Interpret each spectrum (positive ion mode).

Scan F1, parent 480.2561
181.097	0.125 (C9H13N2O2+)
209.092	0.057 (C10H13N2O3+)
255.145	0.115 (C11H19N4O3+)
272.170	0.041
310.173	0.059 (C10H24N5O6+ loss of C11H10N2)
337.198	0.088
348.165	0.122
349.169	0.074 (C11H23N7O6+•)
365.192	0.072 (C16H25N6O4+ loss of C5H9NO2)
366.178	0.045 (C16H24N5O5+ loss of C5H10N2O)
383.202	0.108 (C16H27N6O5+ loss of C5H7NO)
421.208	0.051 (C20H29N4O6+ loss of CH5N3)
438.230	0.054
480.254	1.000 (precursor)
ID: Likely formula C21H33N7O6 ([M+H]+, ion C21H34N7O6+). Likely class: Polypeptides. Elutes at 135 s.
Candidates for C21H33N7O6 [M+H]+, with the chance of each: N=C(N)NCCCC(NC(=O)C1CCCN1C(=O)C1CCC(=O)N1)C(=O)N1CCCC1C(=O)O (in silico), p=0.22; something else, p=0.78

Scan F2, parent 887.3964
258.124	0.152 (C14H16N3O2+)
472.206	0.148
474.224	0.127
594.255	0.145
612.266	0.228
731.340	0.604
732.344	0.329
851.370	0.628 (C44H51N8O10+ loss of 2 H2O)
852.369	0.274
853.372	0.112
869.383	1.000 (C44H53N8O11+ loss of H2O)
870.382	0.640
871.385	0.207
887.391	0.247 (precursor)
ID: Neutral formula C44H54N8O12 ([M+H]+); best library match Microsclerodermin M, SMILES CN1CC(=O)NC(Cc2c[nH]c3ccccc23)C(=O)NCC(=O)NCC(O)CC(=O)NC(C(O)C(O)CC=CC=CC=Cc2ccccc2)C(O)C(=O)NC2CC(=O)NC2(O)CC1=O. (Organic acids and derivatives / Carboxylic acids and derivatives). Elutes at 498 s.

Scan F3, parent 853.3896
258.125	0.156
433.219	0.170
438.202	0.093
561.257	0.122
578.260	0.349
579.265	0.104
596.269	0.134
597.271	0.100
715.342	0.129
817.364	0.115 (C44H49N8O8+ loss of 2 H2O)
835.376	0.853 (C44H51N8O9+ loss of H2O)
836.379	0.373
837.382	0.112
853.386	1.000 (precursor)
ID: Precursor ion composition C44H53N8O10+; no structure assigned. Elutes at 507 s.

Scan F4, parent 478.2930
306.278	0.076 (C20H36NO+ loss of C3H9O6P)
319.093	1.000
320.095	0.140
321.092	0.094
337.273	0.565 (C21H37O3+ loss of C2H8NO4P)
338.276	0.125
339.277	0.052
348.119	0.056
349.116	0.048
376.117	0.043
ID: LPE 18:2, C23H44NO7P, [M+H]+; lysophosphatidylethanolamine by its class-specific fragments. Elutes at 743 s.

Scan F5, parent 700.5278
306.279	0.119 (C20H36NO+)
559.507	1.000 (C37H67O3+ loss of C2H8NO4P)
560.510	0.400
561.515	0.083
572.499	0.099
573.509	0.064
574.513	0.054
575.646	0.066
636.528	0.084
ID: Likely formula C39H74NO7P ([M+H]+, ion C39H75NO7P+). Likely class: Glycerophospholipids. Elutes at 871 s.

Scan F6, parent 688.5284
263.236	0.046 (C18H31O+)
306.279	0.137 (C20H36NO+)
426.294	0.040
547.508	1.000 (C36H67O3+ loss of C2H8NO4P)
548.510	0.406
549.512	0.109
636.532	0.040
688.523	0.050 (precursor)
ID: Likely formula C38H74NO7P ([M+H]+, ion C38H75NO7P+). Likely class: Glycerophospholipids. Elutes at 907 s.

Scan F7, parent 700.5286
261.255	0.079
279.267	0.054 (C19H35O+)
280.270	0.051
306.279	0.113 (C20H36NO+)
554.489	0.049
559.506	1.000 (C37H67O3+ loss of C2H8NO4P)
560.509	0.415
561.514	0.120
572.500	0.054
636.489	0.043
688.525	0.084
ID: Likely formula C39H74NO7P ([M+H]+, ion C39H75NO7P+). Likely class: Glycerophospholipids. Elutes at 911 s.

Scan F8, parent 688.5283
547.509	1.000 (C36H67O3+ loss of C2H8NO4P)
548.511	0.455
549.516	0.108
650.509	0.144 (C35H73NO7P+ loss of C3H2)
651.515	0.062
660.530	0.086 (C37H75NO6P+ loss of CO)
688.523	0.055 (precursor)
ID: Likely formula C38H74NO7P ([M+H]+, ion C38H75NO7P+). Likely class: Glycerophospholipids. Elutes at 1022 s.

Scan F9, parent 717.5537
267.269	0.151 (C18H35O+)
287.275	0.174 (C21H35+)
304.300	0.449 (C21H38N+)
305.303	0.143
350.305	0.196 (C22H40NO2+)
556.506	0.173
557.512	0.172
558.524	0.510 (C37H68NO2+ loss of C2H10NO5P)
559.523	0.183
574.518	0.407 (C37H68NO3+ loss of C2H10NO4P)
575.522	0.219
576.533	1.000 (C37H70NO3+ loss of C2H8NO4P)
577.537	0.352
578.538	0.141
ID: Likely formula C39H77N2O7P ([M+H]+, ion C39H78N2O7P+). Likely class: Organic phosphoric acids and derivatives. Elutes at 1042 s.

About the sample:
Organism: Sorangium cellulosum
Instrument: maXis 4G
Sample metadata: strain: So ce38; medium: M medium; method: auto-MS2; extract: culture extract
Title: Sorangium cellulosum So ce38 and So ceGT47, various media, auto-MS2 and SPL-MS2
